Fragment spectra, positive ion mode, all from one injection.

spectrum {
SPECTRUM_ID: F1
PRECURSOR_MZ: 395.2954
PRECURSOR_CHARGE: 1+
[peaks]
79.0545   11% (C6H7+)
81.0701   85% (C6H9+)
83.0856   8% (C6H11+)
85.0651   12% (C5H9O+)
93.0700   21% (C7H9+)
95.0855   28% (C7H11+)
97.1014   14% (C7H13+)
99.0442   10% (C5H7O2+)
105.0700   17% (C8H9+)
107.0856   26% (C8H11+)
109.0649   11% (C7H9O+)
109.1014   19% (C8H13+)
121.1015   12% (C9H13+)
123.0807   13% (C8H11O+)
125.0962   16% (C8H13O+)
131.0857   12% (C10H11+)
135.0810   9% (C9H11O+)
143.0858   12% (C11H11+)
145.1015   22% (C11H13+)
147.1171   9% (C11H15+)
149.0600   9% (C9H9O2+)
149.0966   11% (C10H13O+)
151.0757   9% (C9H11O2+)
155.0854   14% (C12H11+)
157.1012   60% (C12H13+)
159.1172   14% (C12H15+)
169.0860   8%
171.1169   16% (C13H15+)
173.1324   9% (C13H17+)
195.1234   9%
197.1331   17% (C15H17+)
209.1176   17%
211.1485   9% (C16H19+)
335.2194   24%
336.2229   9%
395.2954   100% (precursor)
}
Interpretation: The ion is C27H39O2+. Likely class: Steroids and steroid derivatives. Elutes at 260 s.

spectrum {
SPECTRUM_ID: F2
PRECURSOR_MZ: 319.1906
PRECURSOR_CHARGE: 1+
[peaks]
55.0547   3%
69.0702   2%
81.0701   4%
88.0757   2%
93.0700   5% (C7H9+)
95.0857   4% (C7H11+)
97.0649   2%
97.1013   4%
107.0856   3%
109.1014   5% (C8H13+)
121.1015   4% (C9H13+)
125.0964   8% (C8H13O+)
137.0964   5% (C9H13O+)
149.0963   11% (C10H13O+)
163.1118   2%
165.0912   100% (C10H13O2+)
166.0945   10%
175.1119   3%
177.0914   10% (C11H13O2+)
189.0913   7% (C12H13O2+)
191.1070   5% (C12H15O2+)
199.1123   3%
203.1071   22% (C13H15O2+)
204.1103   3%
205.1226   4%
245.1540   2%
255.1741   4% (C18H23O+ (CH2O2 + H2O lost))
256.2634   7%
273.1482   4%
273.1850   4%
283.1694   21% (C19H23O2+ (2 H2O lost))
284.1726   4%
291.1598   3%
301.1800   28% (C19H25O3+ (H2O lost))
302.1834   5%
319.1901   10% (precursor)
}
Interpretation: The ion is C19H27O4+. Elutes at 260 s.

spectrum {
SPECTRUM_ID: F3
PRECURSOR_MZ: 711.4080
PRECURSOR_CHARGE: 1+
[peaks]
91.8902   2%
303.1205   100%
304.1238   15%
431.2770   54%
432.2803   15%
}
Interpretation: Unknown. Elutes at 259 s.

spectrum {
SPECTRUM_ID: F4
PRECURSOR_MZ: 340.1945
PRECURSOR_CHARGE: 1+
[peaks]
55.0548   8% (C4H7+)
67.0545   1%
69.0700   1%
75.0266   100% (C3H7S+)
76.0299   3%
77.0224   1%
83.0857   21% (C6H11+)
84.0891   1%
90.9766   2%
93.0700   2%
95.0491   1%
95.0856   2%
99.0441   1%
107.0857   1%
109.1014   2%
115.0757   1%
121.1013   1%
123.0806   2%
133.1014   2%
137.0962   1%
149.0601   2%
151.0752   1%
153.0910   1%
169.0219   1%
202.1264   93% (C10H20NOS+)
203.1302   9%
204.1222   2%
205.1228   1%
221.1538   1%
244.0661   1%
253.0357   1%
289.1799   2%
305.1741   1%
}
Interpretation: Likely formula C18H29NO3S ([M+H]+, ion C18H30NO3S+). Likely class: Phenol ethers. Elutes at 265 s.

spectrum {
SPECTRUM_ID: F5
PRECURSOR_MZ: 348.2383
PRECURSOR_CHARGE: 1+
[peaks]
55.0547   6% (C4H7+)
67.0546   4% (C5H7+)
69.0338   3%
69.0702   2%
79.0544   3%
81.0701   4% (C6H9+)
83.0857   10% (C6H11+)
90.9767   1%
91.0544   4%
91.8905   1%
93.0700   3%
95.0856   2%
97.0648   1%
97.1013   36% (C7H13+)
98.1047   2%
107.0857   11% (C8H11+)
109.1012   2%
111.0807   2%
113.0600   2%
121.1016   2%
125.0964   58% (C8H13O+)
126.0997   5%
135.0807   5% (C9H11O+)
143.1069   12% (C8H15O2+)
149.0600   2%
153.0911   6% (C9H13O2+)
157.0857   1%
171.1017   40% (C9H15O3+)
172.1053   3%
189.1125   100% (C9H17O4+)
190.1158   8%
203.1282   2%
277.2170   1%
313.2012   20% (C17H29O5+ (H2O + NH3 lost))
314.2046   4%
330.2054   1%
}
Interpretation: Likely formula C17H30O6 ([M+NH4]+, ion C17H34NO6+). Likely class: Fatty Acyls. Elutes at 264 s.

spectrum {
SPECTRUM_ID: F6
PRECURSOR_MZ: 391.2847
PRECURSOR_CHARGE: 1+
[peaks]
57.0704   12% (C4H9+)
67.0547   4%
71.0859   16% (C5H11+)
81.0701   5% (C6H9+)
83.0857   3%
93.0699   3%
95.0856   5% (C7H11+)
99.0441   3%
99.0806   3%
105.0700   3%
107.0857   5% (C8H11+)
109.1016   6% (C8H13+)
113.0598   88% (C6H9O2+)
114.0634   3%
119.0858   3%
121.1013   3%
123.0806   2%
125.0964   3%
133.1018   3%
145.1018   6% (C11H13+)
147.1169   3%
149.0235   100% (C8H5O3+)
150.0269   8%
159.1170   4%
161.1325   3%
167.0341   10% (C8H7O4+)
173.1176   2%
189.1124   3%
199.1486   3%
213.1645   4%
245.1537   3%
337.2530   3%
347.0847   5%
355.2635   30% (C24H35O2+ (2 H2O lost))
356.2673   9%
373.2733   2%
}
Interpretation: The ion is C24H39O4+. Elutes at 258 s.

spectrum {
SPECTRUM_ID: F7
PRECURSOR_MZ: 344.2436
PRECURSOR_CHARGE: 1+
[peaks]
67.0546   11% (C5H7+)
81.0701   11% (C6H9+)
89.0598   11%
90.9767   12%
93.0700   12% (C7H9+)
95.0857   20% (C7H11+)
97.0649   8% (C6H9O+)
99.0804   7% (C6H11O+)
107.0857   16% (C8H11+)
109.1013   14% (C8H13+)
121.1014   35% (C9H13+)
123.0807   17% (C8H11O+)
125.0964   7% (C8H13O+)
131.0860   11% (C10H11+)
133.1017   14% (C10H13+)
135.0442   18% (C8H7O2+)
135.1171   20% (C10H15+)
137.0965   8% (C9H13O+)
149.0963   10% (C10H13O+)
151.1121   10% (C10H15O+)
157.1015   8% (C12H13+)
161.1327   10% (C12H17+)
163.0752   11% (C10H11O2+)
163.1118   11% (C11H15O+)
175.1119   12% (C12H15O+)
189.1278   7% (C13H17O+)
193.1229   7%
245.1902   13% (C17H25O+ (CH9NO4 lost))
255.1744   17% (C18H23O+ (H11NO4 lost))
263.2007   40% (C17H27O2+ (CH7NO3 lost))
273.1849   62% (C18H25O2+ (H9NO3 lost))
274.1884   15%
291.1956   100% (C18H27O3+ (2 H2O + NH3 lost))
292.1991   23%
309.2061   47% (C18H29O4+ (H2O + NH3 lost))
310.2097   10%
}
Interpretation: Likely formula C18H30O5 ([M+NH4]+, ion C18H34NO5+). Elutes at 267 s.

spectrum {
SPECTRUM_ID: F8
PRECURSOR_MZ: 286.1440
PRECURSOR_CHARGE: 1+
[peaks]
55.0548   3%
57.0704   4%
67.0546   3%
69.0702   6% (C5H9+)
71.0857   5%
81.0701   6%
82.9452   3%
83.0856   4%
84.0809   4% (C5H10N+)
85.0649   3%
86.0967   4% (C5H12N+)
91.8921   5%
93.0699   4%
95.0856   7%
97.1012   3%
99.0805   4%
109.1015   4%
111.0809   3%
111.1170   3%
112.0757   8% (C6H10NO+)
119.0859   4%
121.1013   6%
124.0762   3%
127.1121   4%
135.0443   17% (C8H7O2+)
143.0497   3% (C10H7O+)
151.1122   4%
171.0441   5% (C11H7O2+)
173.0598   4% (C11H9O2+)
201.0550   100% (C12H9O3+ (C5H11N lost))
202.0585   16%
249.1854   4%
267.1957   7%
268.1992   4%
270.2067   3%
286.1439   74% (precursor)
}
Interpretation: Formula C17H19NO3, ion [M+H]+. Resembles Piperine (C1CCCN(C(=O)C=CC=Cc2ccc3c(c2)OCO3)C1) but not peak for peak; possibly an isomer. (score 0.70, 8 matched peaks). Elutes at 279 s.

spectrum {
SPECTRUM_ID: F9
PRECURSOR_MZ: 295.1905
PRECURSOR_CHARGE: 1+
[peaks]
67.0545   7% (C5H7+)
81.0701   14% (C6H9+)
90.9767   9%
95.0856   10% (C7H11+)
107.0858   8% (C8H11+)
109.1013   8% (C8H13+)
111.0442   14% (C6H7O2+)
119.0858   5% (C9H11+)
121.1014   9% (C9H13+)
123.0806   5% (C8H11O+)
125.0601   14% (C7H9O2+)
127.1120   12% (C8H15O+)
135.1170   12% (C10H15+)
137.0600   100% (C8H9O2+)
138.0633   7%
147.1170   8% (C11H15+)
149.0964   5% (C10H13O+)
151.1121   5% (C10H15O+)
155.1066   5% (C9H15O2+)
161.0959   6% (C11H13O+)
163.1117   9% (C11H15O+)
171.1381   63% (C10H19O2+)
172.1411   12%
175.1117   6% (C12H15O+)
179.1069   5% (C11H15O2+)
181.1228   6% (C11H17O2+)
191.1067   7% (C12H15O2+)
203.1796   8% (C15H23+ (C2H4O4 lost))
209.1176   47% (C12H17O3+ (C5H10O lost))
210.1204   6%
231.1746   14% (C16H23O+ (CH2O2 + H2O lost))
249.1852   10% (C16H25O2+ (CH2O2 lost))
277.1798   48% (C17H25O3+ (H2O lost))
277.2165   5%
278.1834   8%
295.1901   20% (precursor)
}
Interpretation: The ion is C17H27O4+. Elutes at 263 s.

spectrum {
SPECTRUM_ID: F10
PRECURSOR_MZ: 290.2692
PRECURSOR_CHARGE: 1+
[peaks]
53.9315   1%
56.0500   5% (C3H6N+)
57.0704   4% (C4H9+)
58.0656   5% (C3H8N+)
69.0703   2% (C5H9+)
71.0859   3% (C5H11+)
73.0968   1%
74.0603   8% (C3H8NO+)
79.0728   1%
81.0701   1%
83.0857   1%
85.1014   2% (C6H13+)
86.0602   2% (C4H8NO+)
88.0759   5% (C4H10NO+)
90.9766   1%
91.8902   1%
95.0855   1% (C7H11+)
97.1013   1%
107.0858   1%
117.1534   1%
118.0863   4% (C5H12NO2+)
121.1013   1%
122.0814   7% (C4H12NO3+)
139.1118   1%
165.1278   1%
166.0865   2%
169.0856   2%
179.8829   1%
190.9606   1%
216.8468   1%
235.9046   1%
242.2480   36% (C15H32NO+ (CH4O2 lost))
243.2513   7%
254.0110   1%
272.2585   2% (C16H34NO2+ (H2O lost))
290.2691   100% (precursor)
}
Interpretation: The ion is C16H36NO3+. Likely class: Organonitrogen compounds. Elutes at 264 s.

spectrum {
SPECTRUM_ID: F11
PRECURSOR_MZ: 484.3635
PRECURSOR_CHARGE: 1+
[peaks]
81.0701   5% (C6H9+)
93.0699   5% (C7H9+)
95.0856   10% (C7H11+)
101.0598   7% (C5H9O2+)
105.0701   4% (C8H9+)
107.0856   6% (C8H11+)
109.1015   5% (C8H13+)
119.0858   5% (C9H11+)
121.1014   4% (C9H13+)
131.0858   4%
133.1014   4% (C10H13+)
135.1171   4% (C10H15+)
145.1015   8% (C11H13+)
147.1170   6% (C11H15+)
157.0861   3%
157.1011   3%
159.1169   11% (C12H15+)
161.1326   5% (C12H17+)
171.1173   4% (C13H15+)
173.1327   5% (C13H17+)
187.1486   3%
199.1485   4% (C15H19+)
201.1641   4%
213.1641   11% (C16H21+)
215.1794   4% (C16H23+)
227.1795   7% (C17H23+)
241.1954   6% (C18H25+)
253.1950   8% (C19H25+)
255.2110   5% (C19H27+)
285.1852   5%
305.2112   3%
395.2945   8% (C27H39O2+ (H11NO4 lost))
413.3052   100% (C27H41O3+ (H9NO3 lost))
414.3085   29%
431.3157   29% (C27H43O4+ (2 H2O + NH3 lost))
432.3195   9%
}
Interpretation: Likely formula C27H46O6 ([M+NH4]+, ion C27H50NO6+). Elutes at 261 s.
Ranked candidates for C27H46O6 [M+NH4]+: CC(CCC(O)C(C)C(=O)O)C1CCC2C3C(O)CC4CC(O)CCC4(C)C3CC(O)C12C (0.13); CC(CCCC(C)(O)C(=O)O)C1CCC2C3C(O)CC4CC(O)CCC4(C)C3CC(O)C12C (0.11); CC(CCC(O)C(C)C(=O)O)C1C(O)CC2C3C(O)CC4CC(O)CCC4(C)C3CCC21C (0.03); something else (0.73)

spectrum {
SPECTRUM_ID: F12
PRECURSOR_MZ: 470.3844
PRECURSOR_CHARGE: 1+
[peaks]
81.0701   11% (C6H9+)
93.0700   4% (C7H9+)
95.0856   7% (C7H11+)
105.0700   4% (C8H9+)
107.0857   8% (C8H11+)
109.1014   16% (C8H13+)
119.0858   7% (C9H11+)
121.1014   4%
123.1171   4% (C9H15+)
133.1014   5% (C10H13+)
135.1172   4% (C10H15+)
145.1015   17% (C11H13+)
147.1172   6% (C11H15+)
149.1329   4% (C11H17+)
159.1169   14% (C12H15+)
161.1327   5% (C12H17+)
171.1170   5% (C13H15+)
173.1329   6% (C13H17+)
185.1326   4% (C14H17+)
187.1489   4% (C14H19+)
199.1487   5% (C15H19+)
201.1644   6% (C15H21+)
213.1642   10% (C16H21+)
215.1794   5% (C16H23+)
227.1795   11% (C17H23+)
241.1953   6% (C18H25+)
253.1954   12% (C19H25+)
255.2107   9% (C19H27+)
271.2059   4%
363.3057   4%
381.3154   38% (C27H41O+ (H11NO4 lost))
382.3186   13%
399.3261   100% (C27H43O2+ (H9NO3 lost))
400.3295   32%
417.3366   54% (C27H45O3+ (2 H2O + NH3 lost))
418.3402   18%
}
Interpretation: Likely formula C27H48O5 ([M+NH4]+, ion C27H52NO5+). Likely class: Steroids and steroid derivatives. Elutes at 261 s.
Ranked candidates for C27H48O5 [M+NH4]+: 5beta-Bufol, CC(CCCC(C)(O)CO)C1CCC2C3C(O)CC4CC(O)CCC4(C)C3CC(O)C12C (0.14); 5b-Cholestane-3a,7a,12a,24,25-pentol, CC(CCC(O)C(C)(C)O)C1CCC2C3C(O)CC4CC(O)CCC4(C)C3CC(O)C12C (0.08); 5b-Cholestane-3a,7a,12a,23R,25-pentol, CC(CC(O)CC(C)(C)O)C1CCC2C3C(O)CC4CC(O)CCC4(C)C3CC(O)C12C (0.05); 5beta-cholestane-3alpha,7alpha,12alpha,24,26-pentol, CC(CO)C(O)CCC(C)C1CCC2C3C(O)CC4CC(O)CCC4(C)C3CC(O)C12C (0.04); something else (0.69)

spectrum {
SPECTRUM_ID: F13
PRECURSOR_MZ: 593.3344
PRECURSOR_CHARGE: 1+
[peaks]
83.0857   2%
97.1014   2%
124.0760   11% (C7H10NO+)
125.0965   2%
175.0967   1%
180.1022   100% (C10H14NO2+)
181.1056   10%
189.1126   2%
213.1125   3%
227.1279   6% (C12H19O4+)
228.1315   2%
303.1705   46% (C17H23N2O3+)
304.1740   8%
343.1660   2%
344.1725   2%
387.2014   2%
468.2491   1%
}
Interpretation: The ion is C33H45N4O6+. Elutes at 269 s.

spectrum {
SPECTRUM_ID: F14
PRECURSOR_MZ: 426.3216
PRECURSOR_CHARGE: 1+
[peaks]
81.0701   2% (C6H9+)
95.0856   3% (C7H11+)
105.0700   3% (C8H9+)
107.0856   3% (C8H11+)
109.1013   2%
119.0857   2% (C9H11+)
121.1014   2% (C9H13+)
131.0860   2% (C10H11+)
133.1014   3% (C10H13+)
135.1171   2% (C10H15+)
145.1014   4% (C11H13+)
147.1170   3% (C11H15+)
159.1169   6% (C12H15+)
161.1326   3% (C12H17+)
173.1327   2% (C13H17+)
185.1328   2% (C14H17+)
199.1486   3% (C15H19+)
209.1329   4% (C16H17+)
213.1640   7% (C16H21+)
215.1795   2%
227.1430   4% (C16H19O+)
227.1797   4% (C17H23+)
241.1952   3%
245.1537   6%
247.1693   2%
259.1692   2%
261.1848   3%
273.1851   2%
319.2422   6%
337.2525   7% (C24H33O+ (H11NO4 lost))
338.2563   2%
355.2633   100% (C24H35O2+ (H9NO3 lost))
356.2667   26%
357.2698   2%
373.2738   33% (C24H37O3+ (2 H2O + NH3 lost))
374.2774   8%
}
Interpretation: [M+NH4]+, C24H40O5, CC(CCC(=O)O)C1CCC2C3C(O)CC4CC(O)CCC4(C)C3CC(O)C12C, cholic acid [level 2] No standard was run, so an isomer is possible. (Steroids and steroid derivatives). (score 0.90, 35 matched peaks). Elutes at 258 s.

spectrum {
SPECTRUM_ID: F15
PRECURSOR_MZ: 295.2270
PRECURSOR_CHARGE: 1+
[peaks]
67.0546   29% (C5H7+)
69.0703   23% (C5H9+)
71.0860   14% (C5H11+)
80.9480   13%
81.0701   40% (C6H9+)
83.0857   11% (C6H11+)
90.9767   72%
93.0701   20% (C7H9+)
95.0858   30% (C7H11+)
97.1014   15% (C7H13+)
99.0807   18% (C6H11O+)
107.0856   30% (C8H11+)
109.1014   36% (C8H13+)
119.0859   13% (C9H11+)
121.1018   17% (C9H13+)
123.0809   19% (C8H11O+)
125.0967   19% (C8H13O+)
133.1015   12% (C10H13+)
135.1173   18% (C10H15+)
137.0605   20% (C8H9O2+)
137.0966   14% (C9H13O+)
145.1017   16% (C11H13+)
147.1174   11% (C11H15+)
149.1329   15% (C11H17+)
151.1122   14% (C10H15O+)
155.1072   13% (C9H15O2+)
158.9643   18%
159.1170   18% (C12H15+)
161.1328   12% (C12H17+)
171.1381   100% (C10H19O2+)
172.1417   38%
259.2059   12% (C18H27O+ (2 H2O lost))
277.1810   23%
277.2164   40% (C18H29O2+ (H2O lost))
278.2202   10%
295.2263   45% (precursor)
}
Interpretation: The ion is C18H31O3+. Elutes at 268 s.

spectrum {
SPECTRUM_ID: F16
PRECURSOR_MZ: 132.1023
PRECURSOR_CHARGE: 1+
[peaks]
62.9295   16%
64.9276   5%
69.0702   4% (C5H9+ (CH5NO2 lost))
72.0447   1%
72.0810   3%
86.0966   100% (C5H12N+ (CH2O2 lost))
87.0442   2%
87.0999   6%
88.0042   1%
91.8913   2%
103.9559   4%
105.9540   1%
114.0550   1%
114.0915   3%
121.9664   15%
123.9648   5%
132.1022   5% (precursor)
}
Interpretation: Likely formula C6H13NO2 ([M+H]+, ion C6H14NO2+). Likely class: Carboxylic acids and derivatives. Elutes at 267 s.
Ranked candidates for C6H13NO2 [M+H]+: Leucine, CC(C)CC(N)C(=O)O (0.34); Isoleucine, CCC(C)C(N)C(=O)O (0.13); something else (0.53)

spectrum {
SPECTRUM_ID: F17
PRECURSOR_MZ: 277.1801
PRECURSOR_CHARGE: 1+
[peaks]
57.0704   7% (C4H9+)
67.0546   5% (C5H7+)
79.0544   5% (C6H7+)
80.9480   9%
81.0701   8% (C6H9+)
83.0856   3%
88.0761   3%
90.9767   5%
91.8920   5%
93.0699   3%
95.0492   3%
95.0855   8% (C7H11+)
107.0857   5% (C8H11+)
109.0649   4% (C7H9O+)
109.1013   8% (C8H13+)
110.8530   3%
121.1016   6% (C9H13+)
122.0968   4%
123.0805   4% (C8H11O+)
123.1170   4% (C9H15+)
125.0606   4%
133.1011   4% (C10H13+)
135.1171   6% (C10H15+)
137.0602   26% (C8H9O2+)
138.0633   3%
145.1017   3%
149.0234   5% (C8H5O3+)
149.0959   3%
157.0498   11%
163.1120   3%
171.1382   100% (C10H19O2+)
172.1415   10%
193.8934   4%
219.0571   4%
243.1227   4%
277.1780   8% (precursor)
}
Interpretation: The ion is C17H25O3+. Elutes at 265 s.
Ranked candidates for C17H24O3 [M+H]+: shogaol, CCCCCC=CC(=O)CCc1ccc(O)c(OC)c1 (0.17); something else (0.83)

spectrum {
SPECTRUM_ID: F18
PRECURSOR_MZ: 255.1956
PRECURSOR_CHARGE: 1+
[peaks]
55.0547   17% (C4H7+)
57.0704   14% (C4H9+)
69.0703   41% (C5H9+)
81.0700   14% (C6H9+)
83.0857   32% (C6H11+)
85.0649   17% (C5H9O+)
89.0598   14%
95.0856   40% (C7H11+)
97.0649   13% (C6H9O+)
97.1013   17% (C7H13+)
99.0805   13% (C6H11O+)
107.0856   32% (C8H11+)
109.1013   82% (C8H13+)
111.0806   15% (C7H11O+)
111.1170   17%
113.0599   23% (C6H9O2+)
119.0859   11% (C9H11+)
121.1015   50% (C9H13+)
123.0805   22% (C8H11O+)
123.1169   14% (C9H15+)
133.1014   12% (C10H13+)
135.1170   24% (C10H15+)
137.0964   26% (C9H13O+)
151.1121   20% (C10H15O+)
161.1327   26% (C12H17+ (C3H10O3 lost))
175.1485   14% (C13H19+ (C2H8O3 lost))
177.1278   14% (C12H17O+ (C3H10O2 lost))
177.1639   34% (C13H21+ (C2H6O3 lost))
179.1431   28% (C12H19O+ (C3H8O2 lost))
191.1797   69% (C14H23+ (CH2O2 + H2O lost))
192.1834   12%
201.1645   16% (C15H21+ (3 H2O lost))
212.2376   20%
219.1743   46% (C15H23O+ (2 H2O lost))
237.1850   100% (C15H25O2+ (H2O lost))
238.1884   21%
}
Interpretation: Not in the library, but it fragments like 1-methyl-4-(6-methylhept-5-en-2-yl)-2,3-dioxabicyclo[2.2.2]oct-5-ene (CC(C)=CCCC(C)C12C=CC(C)(CC1)OO2) offset by +18.0106 = +H2O. That gives C15H27O3+. The scaffold is a hypothesis. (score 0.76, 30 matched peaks). Elutes at 275 s.

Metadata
Organism or sample type: Homo sapiens
Acquired on: Q Exactive
Study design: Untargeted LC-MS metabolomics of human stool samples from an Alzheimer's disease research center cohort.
Sample: material: stool
Project: U19 Stanford ADRC Samples
Repository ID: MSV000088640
